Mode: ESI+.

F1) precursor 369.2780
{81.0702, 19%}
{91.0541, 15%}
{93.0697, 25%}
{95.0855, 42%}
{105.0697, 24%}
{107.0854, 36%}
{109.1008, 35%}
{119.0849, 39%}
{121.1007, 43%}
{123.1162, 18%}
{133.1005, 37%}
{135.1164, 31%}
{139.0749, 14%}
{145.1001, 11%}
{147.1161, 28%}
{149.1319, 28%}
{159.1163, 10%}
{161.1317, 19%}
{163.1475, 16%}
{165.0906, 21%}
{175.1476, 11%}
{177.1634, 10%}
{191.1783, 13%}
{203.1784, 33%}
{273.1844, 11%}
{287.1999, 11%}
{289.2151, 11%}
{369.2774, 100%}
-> The ion is C25H37O2+. Likely class: Prenol lipids. Estimated probability 1.00. Retention time: 13.7 min.
Fragment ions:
81.0702 C6H9+
91.0541 C7H7+
93.0697 C7H9+
95.0855 C7H11+
105.0697 C8H9+
107.0854 C8H11+
109.1008 C8H13+
119.0849 C9H11+
139.0749 C8H11O2+
145.1001 C11H13+
147.1161 C11H15+
149.1319 C11H17+
159.1163 C12H15+
161.1317 C12H17+
163.1475 C12H19+
165.0906 C10H13O2+
175.1476 C13H19+ (loss of C12H18O2)
177.1634 C13H21+ (loss of C12H16O2)
191.1783 C14H23+ (loss of C11H14O2)
203.1784 C15H23+ (loss of C10H14O2)
273.1844 C18H25O2+ (loss of C7H12)
287.1999 C19H27O2+ (loss of C6H10)
289.2151 C19H29O2+ (loss of C6H8)
369.2774 C25H37O2+ precursor

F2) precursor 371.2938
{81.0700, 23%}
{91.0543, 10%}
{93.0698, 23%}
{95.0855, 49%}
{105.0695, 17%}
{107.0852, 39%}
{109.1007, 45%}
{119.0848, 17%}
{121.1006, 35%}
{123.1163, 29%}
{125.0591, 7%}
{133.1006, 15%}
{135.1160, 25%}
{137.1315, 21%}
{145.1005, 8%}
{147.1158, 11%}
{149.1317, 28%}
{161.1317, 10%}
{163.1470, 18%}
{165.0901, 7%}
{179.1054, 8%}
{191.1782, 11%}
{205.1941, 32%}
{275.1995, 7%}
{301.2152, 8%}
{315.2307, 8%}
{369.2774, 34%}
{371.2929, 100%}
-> The ion is C25H39O2+. Likely class: Prenol lipids. Estimated probability 1.00. Retention time: 13.8 min.
Fragment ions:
81.0700 C6H9+
91.0543 C7H7+
93.0698 C7H9+
95.0855 C7H11+
105.0695 C8H9+
107.0852 C8H11+
109.1007 C8H13+
119.0848 C9H11+
125.0591 C7H9O2+
145.1005 C11H13+
147.1158 C11H15+
149.1317 C11H17+
161.1317 C12H17+
163.1470 C12H19+
165.0901 C10H13O2+
179.1054 C11H15O2+ (loss of C14H24)
191.1782 C14H23+ (loss of C11H16O2)
205.1941 C15H25+ (loss of C10H14O2)
275.1995 C18H27O2+ (loss of C7H12)
301.2152 C20H29O2+ (loss of C5H10)
315.2307 C21H31O2+ (loss of C4H8)
371.2929 C25H39O2+ precursor

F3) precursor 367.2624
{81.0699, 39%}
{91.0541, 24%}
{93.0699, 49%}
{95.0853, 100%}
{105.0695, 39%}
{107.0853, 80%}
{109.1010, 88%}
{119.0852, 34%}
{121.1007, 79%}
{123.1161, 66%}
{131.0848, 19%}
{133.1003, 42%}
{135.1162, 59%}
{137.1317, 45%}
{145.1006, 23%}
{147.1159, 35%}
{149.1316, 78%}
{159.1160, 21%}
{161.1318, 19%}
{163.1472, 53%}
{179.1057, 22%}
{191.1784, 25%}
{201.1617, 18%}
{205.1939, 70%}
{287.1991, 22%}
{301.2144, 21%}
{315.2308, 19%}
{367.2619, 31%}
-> The ion is C25H35O2+. Estimated probability 0.91. Retention time: 13.8 min.
Fragment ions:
81.0699 C6H9+
91.0541 C7H7+
93.0699 C7H9+
95.0853 C7H11+
105.0695 C8H9+
107.0853 C8H11+
109.1010 C8H13+
119.0852 C9H11+
131.0848 C10H11+
145.1006 C11H13+
147.1159 C11H15+
149.1316 C11H17+
159.1160 C12H15+
161.1318 C12H17+
163.1472 C12H19+
179.1057 C11H15O2+ (loss of C14H20)
191.1784 C14H23+ (loss of C11H12O2)
205.1939 C15H25+ (loss of C10H10O2)
287.1991 C19H27O2+ (loss of C6H8)
301.2144 C20H29O2+ (loss of C5H6)
315.2308 C21H31O2+ (loss of C4H4)
367.2619 C25H35O2+ precursor

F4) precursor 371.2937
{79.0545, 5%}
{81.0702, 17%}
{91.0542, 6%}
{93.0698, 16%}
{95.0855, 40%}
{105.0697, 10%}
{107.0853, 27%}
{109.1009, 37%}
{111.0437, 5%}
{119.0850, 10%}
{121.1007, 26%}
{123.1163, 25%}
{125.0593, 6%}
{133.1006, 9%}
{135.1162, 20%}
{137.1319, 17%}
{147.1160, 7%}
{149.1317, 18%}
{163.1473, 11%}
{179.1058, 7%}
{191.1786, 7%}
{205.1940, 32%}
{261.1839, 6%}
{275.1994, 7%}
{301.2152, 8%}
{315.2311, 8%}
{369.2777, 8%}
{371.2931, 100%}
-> The ion is C25H39O2+. Likely class: Prenol lipids. Estimated probability 1.00. Retention time: 13.8 min.
Fragment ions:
79.0545 C6H7+
81.0702 C6H9+
91.0542 C7H7+
93.0698 C7H9+
95.0855 C7H11+
105.0697 C8H9+
107.0853 C8H11+
109.1009 C8H13+
111.0437 C6H7O2+
119.0850 C9H11+
125.0593 C7H9O2+
147.1160 C11H15+
149.1317 C11H17+
163.1473 C12H19+
179.1058 C11H15O2+ (loss of C14H24)
191.1786 C14H23+ (loss of C11H16O2)
205.1940 C15H25+ (loss of C10H14O2)
261.1839 C17H25O2+ (loss of C8H14)
275.1994 C18H27O2+ (loss of C7H12)
301.2152 C20H29O2+ (loss of C5H10)
315.2311 C21H31O2+ (loss of C4H8)
371.2931 C25H39O2+ precursor

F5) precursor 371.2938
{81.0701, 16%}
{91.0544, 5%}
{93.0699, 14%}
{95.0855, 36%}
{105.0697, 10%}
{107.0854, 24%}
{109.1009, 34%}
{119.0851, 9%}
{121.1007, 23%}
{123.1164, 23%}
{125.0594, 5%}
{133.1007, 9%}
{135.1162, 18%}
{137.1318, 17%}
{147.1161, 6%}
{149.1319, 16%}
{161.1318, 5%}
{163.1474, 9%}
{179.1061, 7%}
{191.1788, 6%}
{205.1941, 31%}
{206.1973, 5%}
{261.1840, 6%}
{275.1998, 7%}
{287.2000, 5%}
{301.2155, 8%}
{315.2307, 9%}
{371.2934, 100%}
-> The ion is C25H39O2+. Likely class: Prenol lipids. Estimated probability 1.00. Retention time: 13.8 min.
Fragment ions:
81.0701 C6H9+
91.0544 C7H7+
93.0699 C7H9+
95.0855 C7H11+
105.0697 C8H9+
107.0854 C8H11+
109.1009 C8H13+
119.0851 C9H11+
125.0594 C7H9O2+
147.1161 C11H15+
149.1319 C11H17+
161.1318 C12H17+
163.1474 C12H19+
179.1061 C11H15O2+ (loss of C14H24)
191.1788 C14H23+ (loss of C11H16O2)
205.1941 C15H25+ (loss of C10H14O2)
261.1840 C17H25O2+ (loss of C8H14)
275.1998 C18H27O2+ (loss of C7H12)
287.2000 C19H27O2+ (loss of C6H12)
301.2155 C20H29O2+ (loss of C5H10)
315.2307 C21H31O2+ (loss of C4H8)
371.2934 C25H39O2+ precursor

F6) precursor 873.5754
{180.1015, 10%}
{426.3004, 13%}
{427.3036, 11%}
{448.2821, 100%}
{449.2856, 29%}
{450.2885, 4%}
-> The ion is C54H78N2NaO6+. Estimated probability 0.94. Retention time: 13.9 min.
Fragment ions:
180.1015 C10H14NO2+

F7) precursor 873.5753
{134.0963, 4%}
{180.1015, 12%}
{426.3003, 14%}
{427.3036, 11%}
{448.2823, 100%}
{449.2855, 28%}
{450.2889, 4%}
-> The ion is C54H78N2NaO6+. Estimated probability 0.94. Retention time: 14.0 min.
Fragment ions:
134.0963 C9H12N+
180.1015 C10H14NO2+

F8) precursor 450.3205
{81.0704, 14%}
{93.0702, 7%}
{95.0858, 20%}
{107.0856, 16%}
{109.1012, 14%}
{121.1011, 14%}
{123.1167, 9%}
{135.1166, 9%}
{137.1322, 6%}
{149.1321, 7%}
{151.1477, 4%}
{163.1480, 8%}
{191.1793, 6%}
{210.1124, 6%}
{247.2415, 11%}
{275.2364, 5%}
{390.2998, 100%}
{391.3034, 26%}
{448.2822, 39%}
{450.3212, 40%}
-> The ion is C26H44NO5+. Estimated probability 0.99. Retention time: 14.0 min.
Fragment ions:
81.0704 C6H9+
93.0702 C7H9+
95.0858 C7H11+
107.0856 C8H11+
109.1012 C8H13+
149.1321 C11H17+
151.1477 C11H19+
163.1480 C12H19+
191.1793 C14H23+
210.1124 C11H16NO3+
247.2415 C18H31+
275.2364 C19H31O+ (loss of C7H13NO4)
390.2998 C24H40NO3+ (loss of C2H4O2)
450.3212 C26H44NO5+ precursor

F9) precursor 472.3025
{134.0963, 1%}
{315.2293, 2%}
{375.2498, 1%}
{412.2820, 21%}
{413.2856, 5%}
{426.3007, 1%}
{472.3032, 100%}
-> C26H43NNaO5+; most likely C26H43NO5 as [M+Na]+. No structure assigned. Estimated probability 0.97. Retention time: 14.0 min.
Fragment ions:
134.0963 C9H12N+
412.2820 C24H39NNaO3+ (loss of C2H4O2)
426.3007 C25H41NNaO3+ (loss of CH2O2)
472.3032 C26H43NNaO5+ precursor

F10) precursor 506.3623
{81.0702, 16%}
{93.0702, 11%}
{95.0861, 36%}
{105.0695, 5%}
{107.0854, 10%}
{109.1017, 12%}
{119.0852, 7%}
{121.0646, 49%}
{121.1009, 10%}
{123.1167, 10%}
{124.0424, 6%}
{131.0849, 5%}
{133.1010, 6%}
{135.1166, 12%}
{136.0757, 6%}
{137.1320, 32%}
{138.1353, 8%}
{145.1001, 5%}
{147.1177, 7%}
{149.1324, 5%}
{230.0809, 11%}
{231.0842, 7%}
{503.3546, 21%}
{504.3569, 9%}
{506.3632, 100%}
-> Tentative composition C33H48NO3+. Estimated probability 0.80. Retention time: 14.0 min.
Fragment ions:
81.0702 C6H9+
93.0702 C7H9+
95.0861 C7H11+
105.0695 C8H9+
107.0854 C8H11+
109.1017 C8H13+
119.0852 C9H11+
121.0646 C8H9O+
131.0849 C10H11+
136.0757 C8H10NO+
145.1001 C11H13+
147.1177 C11H15+
149.1324 C11H17+
230.0809 C13H12NO3+

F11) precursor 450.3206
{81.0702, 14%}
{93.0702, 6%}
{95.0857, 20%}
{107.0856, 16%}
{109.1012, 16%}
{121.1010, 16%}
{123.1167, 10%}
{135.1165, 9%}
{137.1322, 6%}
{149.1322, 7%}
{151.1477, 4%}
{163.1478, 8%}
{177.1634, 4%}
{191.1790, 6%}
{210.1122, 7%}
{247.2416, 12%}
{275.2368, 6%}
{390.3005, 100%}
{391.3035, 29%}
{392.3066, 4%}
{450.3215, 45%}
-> The ion is C26H44NO5+. Estimated probability 0.99. Retention time: 14.0 min.
Fragment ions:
81.0702 C6H9+
93.0702 C7H9+
95.0857 C7H11+
107.0856 C8H11+
109.1012 C8H13+
149.1322 C11H17+
151.1477 C11H19+
163.1478 C12H19+
177.1634 C13H21+
191.1790 C14H23+
210.1122 C11H16NO3+
247.2416 C18H31+
275.2368 C19H31O+ (loss of C7H13NO4)
390.3005 C24H40NO3+ (loss of C2H4O2)
450.3215 C26H44NO5+ precursor

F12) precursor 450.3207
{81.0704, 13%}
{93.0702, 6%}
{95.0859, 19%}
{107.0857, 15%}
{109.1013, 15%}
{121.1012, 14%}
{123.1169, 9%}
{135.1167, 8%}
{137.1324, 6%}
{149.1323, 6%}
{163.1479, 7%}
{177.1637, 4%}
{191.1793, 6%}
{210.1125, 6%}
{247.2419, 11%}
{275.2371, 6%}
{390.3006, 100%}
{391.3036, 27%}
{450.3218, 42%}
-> The ion is C26H44NO5+. Estimated probability 0.99. Retention time: 14.1 min.
Fragment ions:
81.0704 C6H9+
93.0702 C7H9+
95.0859 C7H11+
107.0857 C8H11+
109.1013 C8H13+
149.1323 C11H17+
163.1479 C12H19+
177.1637 C13H21+
191.1793 C14H23+
210.1125 C11H16NO3+
247.2419 C18H31+
275.2371 C19H31O+ (loss of C7H13NO4)
390.3006 C24H40NO3+ (loss of C2H4O2)
450.3218 C26H44NO5+ precursor

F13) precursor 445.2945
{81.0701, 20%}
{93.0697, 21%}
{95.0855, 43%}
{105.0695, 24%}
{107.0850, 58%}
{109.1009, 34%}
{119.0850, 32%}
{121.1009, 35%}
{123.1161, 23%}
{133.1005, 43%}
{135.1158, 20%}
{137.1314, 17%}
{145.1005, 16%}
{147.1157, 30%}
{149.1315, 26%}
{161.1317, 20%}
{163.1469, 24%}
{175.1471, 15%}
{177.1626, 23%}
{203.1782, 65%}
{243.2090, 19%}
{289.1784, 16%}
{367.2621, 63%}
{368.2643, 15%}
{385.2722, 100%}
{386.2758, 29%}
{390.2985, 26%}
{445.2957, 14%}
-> The ion is C27H41O5+. Estimated probability 0.98. Retention time: 14.2 min.
Fragment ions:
81.0701 C6H9+
93.0697 C7H9+
95.0855 C7H11+
105.0695 C8H9+
107.0850 C8H11+
109.1009 C8H13+
119.0850 C9H11+
145.1005 C11H13+
147.1157 C11H15+
149.1315 C11H17+
161.1317 C12H17+
163.1469 C12H19+
175.1471 C13H19+
177.1626 C13H21+
203.1782 C15H23+
243.2090 C18H27+
289.1784 C18H25O3+ (loss of C9H16O2)
367.2621 C25H35O2+ (loss of C2H6O3)
385.2722 C25H37O3+ (loss of C2H4O2)
445.2957 C27H41O5+ precursor

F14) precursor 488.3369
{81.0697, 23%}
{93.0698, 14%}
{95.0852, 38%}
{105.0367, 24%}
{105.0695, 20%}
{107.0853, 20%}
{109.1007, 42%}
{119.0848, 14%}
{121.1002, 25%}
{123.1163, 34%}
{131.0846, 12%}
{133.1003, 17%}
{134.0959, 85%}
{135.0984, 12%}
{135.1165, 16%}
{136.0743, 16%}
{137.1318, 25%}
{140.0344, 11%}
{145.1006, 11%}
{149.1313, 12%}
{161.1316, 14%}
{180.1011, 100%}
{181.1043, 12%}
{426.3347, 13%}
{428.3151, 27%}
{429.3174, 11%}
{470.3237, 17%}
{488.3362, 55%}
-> The ion is C29H46NO5+. Estimated probability 0.96. Retention time: 14.2 min.
Fragment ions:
81.0697 C6H9+
93.0698 C7H9+
95.0852 C7H11+
105.0695 C8H9+
107.0853 C8H11+
109.1007 C8H13+
119.0848 C9H11+
131.0846 C10H11+
134.0959 C9H12N+
136.0743 C8H10NO+
140.0344 C6H6NO3+
145.1006 C11H13+
149.1313 C11H17+
161.1316 C12H17+
180.1011 C10H14NO2+
426.3347 C28H44NO2+ (loss of CH2O3)
428.3151 C27H42NO3+ (loss of C2H4O2)
470.3237 C29H44NO4+ (loss of H2O)
488.3362 C29H46NO5+ precursor

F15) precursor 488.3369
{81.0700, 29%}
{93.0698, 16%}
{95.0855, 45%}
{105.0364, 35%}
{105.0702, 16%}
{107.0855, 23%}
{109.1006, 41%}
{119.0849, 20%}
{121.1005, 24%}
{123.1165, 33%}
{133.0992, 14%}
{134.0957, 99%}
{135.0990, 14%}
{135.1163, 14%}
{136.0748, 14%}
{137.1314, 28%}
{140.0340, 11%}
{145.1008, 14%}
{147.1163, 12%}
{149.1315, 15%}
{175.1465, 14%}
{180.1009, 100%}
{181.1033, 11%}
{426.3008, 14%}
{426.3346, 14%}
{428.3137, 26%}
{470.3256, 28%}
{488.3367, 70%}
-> The ion is C29H46NO5+. Estimated probability 0.96. Retention time: 14.2 min.
Fragment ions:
81.0700 C6H9+
93.0698 C7H9+
95.0855 C7H11+
105.0702 C8H9+
107.0855 C8H11+
109.1006 C8H13+
119.0849 C9H11+
134.0957 C9H12N+
136.0748 C8H10NO+
140.0340 C6H6NO3+
145.1008 C11H13+
147.1163 C11H15+
149.1315 C11H17+
180.1009 C10H14NO2+
426.3008 C27H40NO3+ (loss of C2H6O2)
426.3346 C28H44NO2+ (loss of CH2O3)
428.3137 C27H42NO3+ (loss of C2H4O2)
470.3256 C29H44NO4+ (loss of H2O)
488.3367 C29H46NO5+ precursor

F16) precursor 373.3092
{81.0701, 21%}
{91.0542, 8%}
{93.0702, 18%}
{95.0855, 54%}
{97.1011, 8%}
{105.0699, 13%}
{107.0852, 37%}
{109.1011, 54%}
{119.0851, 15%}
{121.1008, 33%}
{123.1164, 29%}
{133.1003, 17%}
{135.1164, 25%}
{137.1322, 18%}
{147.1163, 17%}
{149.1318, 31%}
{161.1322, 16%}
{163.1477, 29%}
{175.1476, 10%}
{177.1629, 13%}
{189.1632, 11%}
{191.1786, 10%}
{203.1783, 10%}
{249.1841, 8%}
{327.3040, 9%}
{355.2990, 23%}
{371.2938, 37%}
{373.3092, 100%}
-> The ion is C25H41O2+. Likely class: Prenol lipids. Estimated probability 1.00. Retention time: 14.2 min.
Fragment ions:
81.0701 C6H9+
91.0542 C7H7+
93.0702 C7H9+
95.0855 C7H11+
97.1011 C7H13+
105.0699 C8H9+
107.0852 C8H11+
109.1011 C8H13+
119.0851 C9H11+
147.1163 C11H15+
149.1318 C11H17+
161.1322 C12H17+
163.1477 C12H19+
175.1476 C13H19+ (loss of C12H22O2)
177.1629 C13H21+ (loss of C12H20O2)
189.1632 C14H21+ (loss of C11H20O2)
191.1786 C14H23+ (loss of C11H18O2)
203.1783 C15H23+ (loss of C10H18O2)
249.1841 C16H25O2+ (loss of C9H16)
327.3040 C24H39+ (loss of CH2O2)
355.2990 C25H39O+ (loss of H2O)
373.3092 C25H41O2+ precursor

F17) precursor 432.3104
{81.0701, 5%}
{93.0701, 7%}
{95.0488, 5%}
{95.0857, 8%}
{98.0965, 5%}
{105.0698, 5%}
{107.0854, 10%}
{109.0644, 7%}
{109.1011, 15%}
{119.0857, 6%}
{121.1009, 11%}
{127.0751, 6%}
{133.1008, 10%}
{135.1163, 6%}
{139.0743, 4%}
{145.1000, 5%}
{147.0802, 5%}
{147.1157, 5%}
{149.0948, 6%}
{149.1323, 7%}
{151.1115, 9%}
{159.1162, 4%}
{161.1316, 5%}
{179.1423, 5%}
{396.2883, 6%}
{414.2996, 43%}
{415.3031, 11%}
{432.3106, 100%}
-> The ion is C26H42NO4+. Estimated probability 0.99. Retention time: 14.3 min.
Fragment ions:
81.0701 C6H9+
93.0701 C7H9+
95.0488 C6H7O+
95.0857 C7H11+
98.0965 C6H12N+
105.0698 C8H9+
107.0854 C8H11+
109.0644 C7H9O+
109.1011 C8H13+
119.0857 C9H11+
127.0751 C7H11O2+
139.0743 C8H11O2+
145.1000 C11H13+
147.0802 C10H11O+
147.1157 C11H15+
149.0948 C10H13O+
149.1323 C11H17+
151.1115 C10H15O+
159.1162 C12H15+
161.1316 C12H17+
179.1423 C12H19O+
396.2883 C26H38NO2+ (loss of 2 H2O)
414.2996 C26H40NO3+ (loss of H2O)
432.3106 C26H42NO4+ precursor

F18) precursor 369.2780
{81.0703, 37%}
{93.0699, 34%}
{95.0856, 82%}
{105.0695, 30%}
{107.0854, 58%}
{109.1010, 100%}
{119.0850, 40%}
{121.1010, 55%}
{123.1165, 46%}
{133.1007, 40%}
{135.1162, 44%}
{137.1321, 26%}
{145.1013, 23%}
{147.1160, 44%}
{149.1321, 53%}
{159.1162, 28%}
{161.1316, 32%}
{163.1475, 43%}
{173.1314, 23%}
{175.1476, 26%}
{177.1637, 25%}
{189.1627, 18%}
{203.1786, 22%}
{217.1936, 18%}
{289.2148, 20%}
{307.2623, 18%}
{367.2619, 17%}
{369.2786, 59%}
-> The ion is C25H37O2+. Likely class: Prenol lipids. Estimated probability 1.00. Retention time: 14.3 min.
Fragment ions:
81.0703 C6H9+
93.0699 C7H9+
95.0856 C7H11+
105.0695 C8H9+
107.0854 C8H11+
109.1010 C8H13+
119.0850 C9H11+
145.1013 C11H13+
147.1160 C11H15+
149.1321 C11H17+
159.1162 C12H15+
161.1316 C12H17+
163.1475 C12H19+
173.1314 C13H17+ (loss of C12H20O2)
175.1476 C13H19+ (loss of C12H18O2)
177.1637 C13H21+ (loss of C12H16O2)
189.1627 C14H21+ (loss of C11H16O2)
203.1786 C15H23+ (loss of C10H14O2)
217.1936 C16H25+ (loss of C9H12O2)
289.2148 C19H29O2+ (loss of C6H8)
369.2786 C25H37O2+ precursor

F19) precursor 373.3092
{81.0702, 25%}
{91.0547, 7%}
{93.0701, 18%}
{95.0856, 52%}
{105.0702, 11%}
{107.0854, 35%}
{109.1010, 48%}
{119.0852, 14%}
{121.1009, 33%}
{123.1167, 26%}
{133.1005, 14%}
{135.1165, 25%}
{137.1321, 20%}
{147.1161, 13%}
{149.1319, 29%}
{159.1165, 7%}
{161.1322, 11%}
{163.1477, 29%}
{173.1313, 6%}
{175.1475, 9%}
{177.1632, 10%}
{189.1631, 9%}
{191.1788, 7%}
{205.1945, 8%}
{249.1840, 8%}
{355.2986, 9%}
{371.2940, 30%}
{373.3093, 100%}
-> The ion is C25H41O2+. Likely class: Prenol lipids. Estimated probability 1.00. Retention time: 14.3 min.
Fragment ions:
81.0702 C6H9+
91.0547 C7H7+
93.0701 C7H9+
95.0856 C7H11+
105.0702 C8H9+
107.0854 C8H11+
109.1010 C8H13+
119.0852 C9H11+
147.1161 C11H15+
149.1319 C11H17+
159.1165 C12H15+
161.1322 C12H17+
163.1477 C12H19+
173.1313 C13H17+
175.1475 C13H19+ (loss of C12H22O2)
177.1632 C13H21+ (loss of C12H20O2)
189.1631 C14H21+ (loss of C11H20O2)
191.1788 C14H23+ (loss of C11H18O2)
205.1945 C15H25+ (loss of C10H16O2)
249.1840 C16H25O2+ (loss of C9H16)
355.2986 C25H39O+ (loss of H2O)
373.3093 C25H41O2+ precursor

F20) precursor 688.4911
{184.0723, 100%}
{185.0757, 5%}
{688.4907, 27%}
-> The ion is C37H71NO8P+. Likely class: Glycerophospholipids. Estimated probability 1.00. Retention time: 14.3 min.
Fragment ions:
184.0723 C5H15NO4P+
688.4907 C37H71NO8P+ precursor

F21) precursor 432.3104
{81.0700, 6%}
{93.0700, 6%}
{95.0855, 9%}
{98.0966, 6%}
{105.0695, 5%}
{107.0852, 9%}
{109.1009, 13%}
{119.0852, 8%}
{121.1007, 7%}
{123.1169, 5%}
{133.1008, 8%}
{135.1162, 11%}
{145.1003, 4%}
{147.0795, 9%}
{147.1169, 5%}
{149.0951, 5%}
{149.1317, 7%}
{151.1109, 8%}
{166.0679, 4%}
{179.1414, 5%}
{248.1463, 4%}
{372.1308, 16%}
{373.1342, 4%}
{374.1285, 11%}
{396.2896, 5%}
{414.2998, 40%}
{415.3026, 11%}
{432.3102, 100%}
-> The ion is C26H42NO4+. Estimated probability 0.99. Retention time: 14.3 min.
Fragment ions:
81.0700 C6H9+
93.0700 C7H9+
95.0855 C7H11+
98.0966 C6H12N+
105.0695 C8H9+
107.0852 C8H11+
109.1009 C8H13+
119.0852 C9H11+
145.1003 C11H13+
147.0795 C10H11O+
147.1169 C11H15+
149.0951 C10H13O+
149.1317 C11H17+
151.1109 C10H15O+
179.1414 C12H19O+
396.2896 C26H38NO2+ (loss of 2 H2O)
414.2998 C26H40NO3+ (loss of H2O)
432.3102 C26H42NO4+ precursor

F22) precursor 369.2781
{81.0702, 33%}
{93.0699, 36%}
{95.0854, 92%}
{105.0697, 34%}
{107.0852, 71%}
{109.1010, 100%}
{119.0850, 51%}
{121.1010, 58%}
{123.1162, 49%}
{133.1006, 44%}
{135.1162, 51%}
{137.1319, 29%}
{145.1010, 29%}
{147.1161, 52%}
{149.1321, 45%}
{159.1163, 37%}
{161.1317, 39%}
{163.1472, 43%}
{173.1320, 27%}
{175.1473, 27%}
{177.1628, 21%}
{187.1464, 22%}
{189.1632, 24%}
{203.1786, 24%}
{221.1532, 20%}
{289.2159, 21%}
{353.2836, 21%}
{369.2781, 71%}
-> The ion is C25H37O2+. Likely class: Prenol lipids. Estimated probability 1.00. Retention time: 14.3 min.
Fragment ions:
81.0702 C6H9+
93.0699 C7H9+
95.0854 C7H11+
105.0697 C8H9+
107.0852 C8H11+
109.1010 C8H13+
119.0850 C9H11+
145.1010 C11H13+
147.1161 C11H15+
149.1321 C11H17+
159.1163 C12H15+
161.1317 C12H17+
163.1472 C12H19+
173.1320 C13H17+ (loss of C12H20O2)
175.1473 C13H19+ (loss of C12H18O2)
177.1628 C13H21+ (loss of C12H16O2)
187.1464 C14H19+ (loss of C11H18O2)
189.1632 C14H21+ (loss of C11H16O2)
203.1786 C15H23+ (loss of C10H14O2)
221.1532 C14H21O2+ (loss of C11H16)
289.2159 C19H29O2+ (loss of C6H8)
369.2781 C25H37O2+ precursor

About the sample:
Organism: Tethya (sponge)
Study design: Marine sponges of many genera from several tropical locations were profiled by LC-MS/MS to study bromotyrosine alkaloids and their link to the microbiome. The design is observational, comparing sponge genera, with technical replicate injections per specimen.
Material: frozen sponge tissue
Setting: Solomon Islands
Method: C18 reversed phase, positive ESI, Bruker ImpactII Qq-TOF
Extract: dichloromethane-methanol (1:1)
Title: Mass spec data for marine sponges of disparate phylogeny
